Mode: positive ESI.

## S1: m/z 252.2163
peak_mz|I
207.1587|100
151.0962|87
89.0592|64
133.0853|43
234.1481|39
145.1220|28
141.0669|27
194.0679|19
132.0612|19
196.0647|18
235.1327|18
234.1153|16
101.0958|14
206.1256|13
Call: Likely formula C12H26O4 ([M+NH4]+, ion C12H30NO4+). (p = 0.92). RT = 4.8 min.
Assigned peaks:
  207.1587: C10H23O4+ loss of C2H7N
  151.0962: C6H15O4+
  133.0853: C6H13O3+
  101.0958: C6H13O+
  89.0592: C4H9O2+

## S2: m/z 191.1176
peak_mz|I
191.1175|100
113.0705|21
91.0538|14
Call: Likely formula C11H14N2O ([M+H]+, ion C11H15N2O+). (p = 0.99). RT = 4.9 min.
Assigned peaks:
  191.1175: C11H15N2O+ (precursor)
  113.0705: C5H9N2O+ loss of C6H6
  91.0538: C7H7+

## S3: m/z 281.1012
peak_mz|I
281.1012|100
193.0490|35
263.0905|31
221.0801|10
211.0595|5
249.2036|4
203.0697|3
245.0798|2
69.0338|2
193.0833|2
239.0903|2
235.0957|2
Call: Likely formula C14H16O6 ([M+H]+, ion C14H17O6+). (p = 0.81). RT = 5.4 min.
Assigned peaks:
  281.1012: C14H17O6+ (precursor)
  263.0905: C14H15O5+ loss of H2O
  245.0798: C14H13O4+ loss of 2 H2O
  239.0903: C12H15O5+ loss of C2H2O
  235.0957: C13H15O4+ loss of CH2O2
  221.0801: C12H13O4+ loss of C2H4O2
  211.0595: C10H11O5+ loss of C4H6O
  203.0697: C12H11O3+ loss of C2H6O3
  193.0490: C10H9O4+ loss of C4H8O2
  69.0338: C4H5O+

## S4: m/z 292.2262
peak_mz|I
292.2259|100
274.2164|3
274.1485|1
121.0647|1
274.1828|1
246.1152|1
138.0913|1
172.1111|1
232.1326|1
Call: The ion is C18H30NO2+. (p = 0.96). RT = 5.8 min.
Assigned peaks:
  292.2259: C18H30NO2+ (precursor)
  274.2164: C18H28NO+ loss of H2O
  138.0913: C8H12NO+
  121.0647: C8H9O+

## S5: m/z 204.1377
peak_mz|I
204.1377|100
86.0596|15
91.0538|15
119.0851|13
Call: The ion is C13H18NO+. (p = 1.00). RT = 5.8 min.
Possible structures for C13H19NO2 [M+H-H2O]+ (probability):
  4-(1-phenylpropan-2-ylamino)butanoic acid, CC(Cc1ccccc1)NCCCC(=O)O (in silico): 11%
  other: 89%
Assigned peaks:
  204.1377: C13H18NO+ (precursor)
  119.0851: C9H11+ loss of C4H7NO
  91.0538: C7H7+
  86.0596: C4H8NO+

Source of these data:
Source given for the study: environmental samples
Acquired on: LTQ Orbitrap Elite
This injection: latitude and longitude as deposited: 32.58 N, 117.13 W; site: Imperial Beach; setting: coastal air; material: aerosol; method: LC-MS/MS positive mode, LTQ Orbitrap Elite
Data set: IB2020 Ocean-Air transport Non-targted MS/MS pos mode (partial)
